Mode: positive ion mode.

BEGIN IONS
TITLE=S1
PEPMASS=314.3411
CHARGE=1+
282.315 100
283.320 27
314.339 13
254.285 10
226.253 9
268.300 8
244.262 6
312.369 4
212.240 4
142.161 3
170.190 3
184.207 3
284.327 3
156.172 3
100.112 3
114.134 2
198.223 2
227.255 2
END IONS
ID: C20H44NO+; most likely C20H43NO as [M+H]+. No structure assigned. Confidence 0.92. Retention 584 s.
Assigned peaks: 282.315: C19H40N+ (loss of CH4O) | 268.300: C18H38N+ (loss of C2H6O) | 254.285: C17H36N+ (loss of C3H8O) | 226.253: C15H32N+ (loss of C5H12O)

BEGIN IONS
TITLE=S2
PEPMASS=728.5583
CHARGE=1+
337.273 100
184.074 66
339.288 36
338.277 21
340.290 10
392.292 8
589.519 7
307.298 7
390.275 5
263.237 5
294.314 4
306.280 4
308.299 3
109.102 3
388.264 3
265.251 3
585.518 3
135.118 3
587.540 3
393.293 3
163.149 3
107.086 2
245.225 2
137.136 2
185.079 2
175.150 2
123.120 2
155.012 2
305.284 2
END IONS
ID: The ion is C41H79NO7P+. Likely class: Glycerophospholipids. Confidence 1.00. Retention 521 s.
Assigned peaks: 589.519: C38H69O4+ | 392.292: C20H43NO4P+ | 339.288: C21H39O3+ | 337.273: C21H37O3+ | 263.237: C18H31O+ | 184.074: C5H15NO4P+

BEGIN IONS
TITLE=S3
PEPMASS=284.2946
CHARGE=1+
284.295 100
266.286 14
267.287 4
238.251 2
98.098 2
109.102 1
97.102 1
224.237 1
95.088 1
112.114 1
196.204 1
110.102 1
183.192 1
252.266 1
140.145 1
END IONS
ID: C18H38NO+; most likely C18H37NO as [M+H]+. No structure assigned. Confidence 0.97. Retention 509 s.
Assigned peaks: 284.295: precursor | 266.286: C18H36N+ (loss of H2O) | 224.237: C15H30N+ (loss of C3H8O) | 109.102: C8H13+ | 98.098: C6H12N+ | 97.102: C7H13+
Candidates for C18H37NO [M+H]+, with the chance of each: N-octadecylidenehydroxylamine, CCCCCCCCCCCCCCCCCC=NO: 32% | N-octadecan-2-ylidenehydroxylamine, CCCCCCCCCCCCCCCCC(C)=NO: 13% | none of these: 55%

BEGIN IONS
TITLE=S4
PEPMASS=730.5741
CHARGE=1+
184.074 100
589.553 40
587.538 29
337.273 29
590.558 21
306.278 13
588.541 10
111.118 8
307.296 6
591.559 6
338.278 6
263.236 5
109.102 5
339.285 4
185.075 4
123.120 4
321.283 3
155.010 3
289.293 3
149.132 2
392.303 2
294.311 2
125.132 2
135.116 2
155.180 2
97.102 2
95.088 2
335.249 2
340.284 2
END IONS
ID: The ion is C41H81NO7P+. Likely class: Glycerophospholipids. Confidence 1.00. Retention 560 s.
Assigned peaks: 587.538: C39H71O3+ | 184.074: C5H15NO4P+ | 111.118: C8H15+ | 109.102: C8H13+

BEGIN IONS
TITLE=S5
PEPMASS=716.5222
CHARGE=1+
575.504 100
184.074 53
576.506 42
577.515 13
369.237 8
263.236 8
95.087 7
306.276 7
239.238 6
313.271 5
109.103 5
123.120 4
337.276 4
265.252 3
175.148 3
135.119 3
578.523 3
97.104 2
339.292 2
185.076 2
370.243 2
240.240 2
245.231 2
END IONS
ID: The ion is C39H75NO8P+. Likely class: Glycerophospholipids. Confidence 1.00. Retention 459 s.
Assigned peaks: 575.504: C37H67O4+ | 263.236: C18H31O+ | 239.238: C16H31O+ | 184.074: C5H15NO4P+ | 95.087: C7H11+

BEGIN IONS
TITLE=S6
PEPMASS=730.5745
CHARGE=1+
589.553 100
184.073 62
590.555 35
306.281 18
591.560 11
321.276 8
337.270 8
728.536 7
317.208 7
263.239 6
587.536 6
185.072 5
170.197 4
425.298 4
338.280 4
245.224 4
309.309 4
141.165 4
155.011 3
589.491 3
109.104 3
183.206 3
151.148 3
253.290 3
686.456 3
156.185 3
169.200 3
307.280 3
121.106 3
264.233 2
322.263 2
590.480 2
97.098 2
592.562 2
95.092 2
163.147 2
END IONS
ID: The ion is C41H81NO7P+. Likely class: Glycerophospholipids. Confidence 0.99. Retention 600 s.
Assigned peaks: 306.281: C20H36NO+ | 263.239: C18H31O+ | 184.073: C9H12O4+•

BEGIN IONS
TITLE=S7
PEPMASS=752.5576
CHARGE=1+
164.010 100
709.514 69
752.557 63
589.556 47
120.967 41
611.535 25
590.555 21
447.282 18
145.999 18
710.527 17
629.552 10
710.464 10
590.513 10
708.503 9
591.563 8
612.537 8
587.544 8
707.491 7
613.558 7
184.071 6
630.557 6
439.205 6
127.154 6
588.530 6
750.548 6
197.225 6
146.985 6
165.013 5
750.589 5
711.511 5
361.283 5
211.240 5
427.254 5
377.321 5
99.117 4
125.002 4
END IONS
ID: The ion is C41H80NNaO7P+. Likely class: Glycerophospholipids. Confidence 0.95. Retention 591 s.
Assigned peaks: 752.557: precursor | 709.514: C39H75NaO7P+ (loss of C2H5N) | 629.552: C39H74NaO4+ | 590.555: C38H72NO3+ | 587.544: C39H71O3+ | 164.010: C2H8NNaO4P+ | 146.985: C4H4O4P+ | 145.999: C2H6NNaO3P+ | 99.117: C7H15+

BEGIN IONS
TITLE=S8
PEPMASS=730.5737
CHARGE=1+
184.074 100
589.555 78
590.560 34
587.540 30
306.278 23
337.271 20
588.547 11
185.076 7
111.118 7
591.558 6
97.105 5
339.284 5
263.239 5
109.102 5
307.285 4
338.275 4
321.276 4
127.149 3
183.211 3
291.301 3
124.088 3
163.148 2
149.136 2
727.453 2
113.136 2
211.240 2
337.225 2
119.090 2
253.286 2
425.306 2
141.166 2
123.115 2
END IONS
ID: The ion is C41H81NO7P+. Likely class: Glycerophospholipids. Confidence 1.00. Retention 565 s.
Assigned peaks: 589.555: C39H73O3+ | 588.547: C35H75NO3P+ | 587.540: C39H71O3+ | 263.239: C18H31O+ | 184.074: C5H15NO4P+ | 111.118: C8H15+ | 109.102: C8H13+

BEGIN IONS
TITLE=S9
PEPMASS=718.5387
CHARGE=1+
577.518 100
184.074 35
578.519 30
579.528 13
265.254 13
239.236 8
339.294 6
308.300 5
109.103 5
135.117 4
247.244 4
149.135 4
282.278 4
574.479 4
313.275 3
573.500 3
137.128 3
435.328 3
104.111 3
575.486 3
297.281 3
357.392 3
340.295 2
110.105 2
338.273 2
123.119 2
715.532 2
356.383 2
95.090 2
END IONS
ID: The ion is C39H77NO8P+. Likely class: Glycerophospholipids. Confidence 1.00. Retention 575 s.
Assigned peaks: 577.518: C37H69O4+ | 265.254: C18H33O+ | 247.244: C18H31+ | 184.074: C5H15NO4P+ | 135.117: C10H15+ | 109.103: C8H13+

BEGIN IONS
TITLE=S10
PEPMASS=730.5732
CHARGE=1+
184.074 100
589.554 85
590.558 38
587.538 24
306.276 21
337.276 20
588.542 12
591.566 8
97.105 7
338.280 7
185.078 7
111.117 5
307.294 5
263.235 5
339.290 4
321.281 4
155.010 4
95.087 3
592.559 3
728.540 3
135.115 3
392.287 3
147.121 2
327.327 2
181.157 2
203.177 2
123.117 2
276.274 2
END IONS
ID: The ion is C41H81NO7P+. Likely class: Glycerophospholipids. Confidence 0.99. Retention 568 s.
Assigned peaks: 589.554: C39H73O3+ | 587.538: C39H71O3+ | 339.290: C21H39O3+ | 337.276: C21H37O3+ | 321.281: C21H37O2+ | 184.074: C5H15NO4P+ | 111.117: C8H15+

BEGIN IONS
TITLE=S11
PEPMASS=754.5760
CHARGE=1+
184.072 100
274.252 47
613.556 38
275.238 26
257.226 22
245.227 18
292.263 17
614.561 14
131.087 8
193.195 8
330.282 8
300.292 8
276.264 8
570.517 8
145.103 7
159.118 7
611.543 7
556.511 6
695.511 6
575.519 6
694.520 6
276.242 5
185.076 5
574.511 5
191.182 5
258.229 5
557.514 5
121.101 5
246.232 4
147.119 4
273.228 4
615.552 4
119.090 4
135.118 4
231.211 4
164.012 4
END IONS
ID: The ion is best explained as C43H81NO7P+. Retention 507 s.
Assigned peaks: 694.520: C40H73NO6P+ (loss of C3H8O) | 613.556: C41H73O3+ | 611.543: C41H71O3+ | 556.511: C37H66NO2+ | 330.282: C22H36NO+ | 300.292: C18H38NO2+ | 292.263: C19H34NO+ | 275.238: C19H31O+ | 274.252: C19H32N+ | 257.226: C19H29+ | 245.227: C18H29+ | 193.195: C14H25+ | 159.118: C12H15+ | 131.087: C10H11+ | 121.101: C9H13+

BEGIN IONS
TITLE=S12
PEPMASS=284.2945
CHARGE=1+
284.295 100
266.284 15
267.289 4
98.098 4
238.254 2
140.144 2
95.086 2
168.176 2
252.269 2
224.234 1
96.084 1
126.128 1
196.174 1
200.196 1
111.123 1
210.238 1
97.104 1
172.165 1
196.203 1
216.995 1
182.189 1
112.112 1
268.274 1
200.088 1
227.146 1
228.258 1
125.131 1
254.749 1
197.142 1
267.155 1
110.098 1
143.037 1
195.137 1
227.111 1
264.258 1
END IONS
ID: C18H38NO+; most likely C18H37NO as [M+H]+. No structure assigned. Confidence 0.93. Retention 506 s.
Assigned peaks: 284.295: precursor | 266.284: C18H36N+ (loss of H2O) | 252.269: C17H34N+ (loss of CH4O) | 238.254: C16H32N+ (loss of C2H6O) | 168.176: C11H22N+ | 140.144: C9H18N+ | 126.128: C8H16N+ | 112.112: C7H14N+ | 95.086: C7H11+
Candidates for C18H37NO [M+H]+, with the chance of each: N-octadecylidenehydroxylamine, CCCCCCCCCCCCCCCCCC=NO: 32% | N-octadecan-2-ylidenehydroxylamine, CCCCCCCCCCCCCCCCC(C)=NO: 13% | none of these: 55%

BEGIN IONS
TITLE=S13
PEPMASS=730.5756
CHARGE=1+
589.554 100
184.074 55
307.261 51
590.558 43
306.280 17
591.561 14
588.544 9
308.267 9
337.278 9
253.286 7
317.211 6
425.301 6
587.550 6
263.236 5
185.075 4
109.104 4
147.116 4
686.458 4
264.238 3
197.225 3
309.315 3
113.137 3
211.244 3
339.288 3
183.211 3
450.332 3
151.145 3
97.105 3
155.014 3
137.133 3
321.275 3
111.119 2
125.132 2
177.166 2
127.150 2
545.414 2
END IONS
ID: The ion is C41H81NO7P+. Likely class: Glycerophospholipids. Confidence 0.99. Retention 590 s.
Assigned peaks: 589.554: C39H73O3+ | 317.211: C20H29O3+ | 306.280: C20H36NO+ | 184.074: C5H15NO4P+

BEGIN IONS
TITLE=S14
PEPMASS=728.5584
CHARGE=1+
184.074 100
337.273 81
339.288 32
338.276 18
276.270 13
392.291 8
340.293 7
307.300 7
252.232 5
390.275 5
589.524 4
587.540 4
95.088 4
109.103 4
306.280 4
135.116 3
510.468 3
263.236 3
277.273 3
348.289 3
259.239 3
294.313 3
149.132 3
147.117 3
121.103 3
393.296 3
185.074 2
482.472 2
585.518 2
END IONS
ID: The ion is C41H79NO7P+. Likely class: Glycerophospholipids. Confidence 1.00. Retention 516 s.
Assigned peaks: 589.524: C38H69O4+ | 587.540: C39H71O3+ | 337.273: C21H37O3+ | 307.300: C21H39O+ | 276.270: C19H34N+ | 252.232: C16H30NO+ | 184.074: C5H15NO4P+

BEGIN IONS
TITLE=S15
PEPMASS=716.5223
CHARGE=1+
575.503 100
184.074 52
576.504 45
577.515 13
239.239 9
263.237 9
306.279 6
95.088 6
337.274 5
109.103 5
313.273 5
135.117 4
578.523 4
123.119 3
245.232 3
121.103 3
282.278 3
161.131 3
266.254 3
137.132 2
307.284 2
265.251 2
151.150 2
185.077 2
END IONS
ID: The ion is C39H75NO8P+. Likely class: Glycerophospholipids. Confidence 1.00. Retention 458 s.
Assigned peaks: 575.503: C37H67O4+ | 337.274: C21H37O3+ | 313.273: C19H37O3+ | 306.279: C20H36NO+ | 263.237: C18H31O+ | 239.239: C16H31O+ | 184.074: C5H15NO4P+ | 135.117: C10H15+

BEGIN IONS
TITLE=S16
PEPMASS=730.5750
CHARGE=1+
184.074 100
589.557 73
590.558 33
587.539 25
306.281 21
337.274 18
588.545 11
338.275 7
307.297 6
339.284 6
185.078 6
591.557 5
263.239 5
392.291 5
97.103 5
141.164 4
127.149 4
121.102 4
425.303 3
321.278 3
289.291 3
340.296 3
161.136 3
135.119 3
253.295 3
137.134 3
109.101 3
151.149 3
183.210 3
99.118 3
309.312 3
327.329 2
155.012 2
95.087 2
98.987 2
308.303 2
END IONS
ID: The ion is C41H81NO7P+. Likely class: Glycerophospholipids. Confidence 1.00. Retention 567 s.
Assigned peaks: 589.557: C39H73O3+ | 587.539: C39H71O3+ | 337.274: C21H37O3+ | 306.281: C20H36NO+ | 263.239: C18H31O+ | 184.074: C5H15NO4P+ | 141.164: C10H21+

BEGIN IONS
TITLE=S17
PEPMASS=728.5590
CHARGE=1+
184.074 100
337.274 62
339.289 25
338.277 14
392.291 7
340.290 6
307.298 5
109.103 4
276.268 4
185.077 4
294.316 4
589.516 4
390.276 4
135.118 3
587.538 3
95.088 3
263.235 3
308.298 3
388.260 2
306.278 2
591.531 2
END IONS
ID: The ion is C41H79NO7P+. Likely class: Glycerophospholipids. Confidence 1.00. Retention 515 s.
Assigned peaks: 339.289: C21H39O3+ | 337.274: C21H37O3+ | 294.316: C20H40N+ | 276.268: C19H34N+ | 184.074: C5H15NO4P+

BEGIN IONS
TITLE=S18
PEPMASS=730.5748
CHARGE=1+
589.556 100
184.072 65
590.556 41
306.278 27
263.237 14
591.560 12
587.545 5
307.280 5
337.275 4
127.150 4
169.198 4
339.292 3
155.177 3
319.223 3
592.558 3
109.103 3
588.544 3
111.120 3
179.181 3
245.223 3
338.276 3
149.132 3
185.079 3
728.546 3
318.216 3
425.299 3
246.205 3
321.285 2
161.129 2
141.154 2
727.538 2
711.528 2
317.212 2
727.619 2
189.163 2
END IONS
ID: The ion is C41H81NO7P+. Likely class: Glycerophospholipids. Confidence 0.99. Retention 601 s.
Assigned peaks: 590.556: C38H72NO3+ | 589.556: C39H73O3+ | 587.545: C39H71O3+ | 337.275: C21H37O3+ | 263.237: C18H31O+ | 184.072: C9H12O4+•

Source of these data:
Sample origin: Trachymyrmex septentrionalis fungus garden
Instrument: maXis
Method: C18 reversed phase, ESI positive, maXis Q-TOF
Material: fungus garden
Extract: dichloromethane:methanol 2:1
Study: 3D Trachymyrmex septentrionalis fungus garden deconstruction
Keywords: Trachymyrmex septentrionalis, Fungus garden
